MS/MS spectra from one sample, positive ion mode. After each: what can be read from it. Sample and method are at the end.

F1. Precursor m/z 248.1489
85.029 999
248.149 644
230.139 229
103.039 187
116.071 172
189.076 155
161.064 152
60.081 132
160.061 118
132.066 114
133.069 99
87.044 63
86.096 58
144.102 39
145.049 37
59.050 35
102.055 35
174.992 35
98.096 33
Peaks explained: 230.139 C11H20NO4+, 189.076 C8H13O5+, 116.071 C5H10NO2+, 103.039 C4H7O3+, 85.029 C4H5O2+, 60.081 C3H10N+. Fragments are those of a acylcarnitine. Mass fits CAR 4:0;O, C11H21NO5, as [M+H]+. Only the carbons, unsaturation and extra oxygens of the chain are known. tR 0.4 min.

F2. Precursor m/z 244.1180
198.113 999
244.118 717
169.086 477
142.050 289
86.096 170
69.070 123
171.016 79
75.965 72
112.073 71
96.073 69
Ion C11H18NO5+, likely [M+H]+ of C11H17NO5; structure open. Class: Carboxylic acids and derivatives. tR 1.0 min.
Possible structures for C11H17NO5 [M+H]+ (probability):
CC(C)CC(C(=O)O)N1CC(C(=O)O)CC1=O, p=37%
CCC(C)C(C(=O)O)N1CC(C(=O)O)CC1=O, p=5%
something else, p=58%

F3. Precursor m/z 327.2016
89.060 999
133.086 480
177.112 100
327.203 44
Fragment formulas: 133.086 C6H13O3+, 89.060 C4H9O2+. C14H30O8, seen as [M+H]+; assigned to heptaethylene glycol, OCCOCCOCCOCCOCCOCCOCCO. Class: Organooxygen compounds. tR 2.3 min.
Possible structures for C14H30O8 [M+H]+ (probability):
heptaethylene glycol, OCCOCCOCCOCCOCCOCCOCCO, p=97%
something else, p=3%

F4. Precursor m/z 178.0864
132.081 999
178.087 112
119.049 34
Ion C10H12NO2+, likely [M+H]+ of C10H11NO2; structure open. tR 2.7 min.
Possible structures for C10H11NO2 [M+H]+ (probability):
1,2,3,4-Tetrahydroisoquinoline-3-carboxylic acid, O=C(O)C1Cc2ccccc2CN1, p=7%
5-amino-2,3-dihydro-1H-indene-2-carboxylic acid, Nc1ccc2c(c1)CC(C(=O)O)C2, p=5%
5,6,7,8-tetrahydroquinoline-7-carboxylic acid, O=C(O)C1CCc2cccnc2C1, p=3%
something else, p=85%

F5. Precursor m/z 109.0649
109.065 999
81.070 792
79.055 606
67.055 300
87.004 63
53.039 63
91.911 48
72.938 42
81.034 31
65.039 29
Main product ions: 81.070 C6H9+, 79.055 C6H7+, 67.055 C5H7+, 53.039 C4H5+. The ion is C7H9O+. tR 2.8 min.

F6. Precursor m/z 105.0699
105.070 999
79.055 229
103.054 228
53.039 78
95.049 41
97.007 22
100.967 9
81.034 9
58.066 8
Assigned ions: 79.055 C6H7+, 53.039 C4H5+. The ion is C8H9+. tR 2.8 min.

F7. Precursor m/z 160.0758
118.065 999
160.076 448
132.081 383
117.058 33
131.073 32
The ion is C10H10NO+. Class: Indoles and derivatives. Possibly formed in the source. tR 2.8 min.

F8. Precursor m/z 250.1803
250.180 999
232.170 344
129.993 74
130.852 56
The ion is C15H24NO2+. tR 3.1 min.

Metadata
Source: Mus musculus
MS platform: Q Exactive
Preparation in this study: Plasma extracted with 80% methanol, lyophilized, resuspended in 50% methanol; 5 µL injected on C18 reverse-phase UHPLC, Q Exactive, positive mode, data-dependent MS/MS.
Treatment: vehicle (borate-buffered saline)
Time: day 64
Latitude and longitude as deposited: 40.10 N, 107.25 W
Strain: C57BL/6N
Method: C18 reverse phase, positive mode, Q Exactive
Setting: chronic disruption of rhythms
Social defeat: yes
Material: blood plasma
Study: ONR Primary - plasma
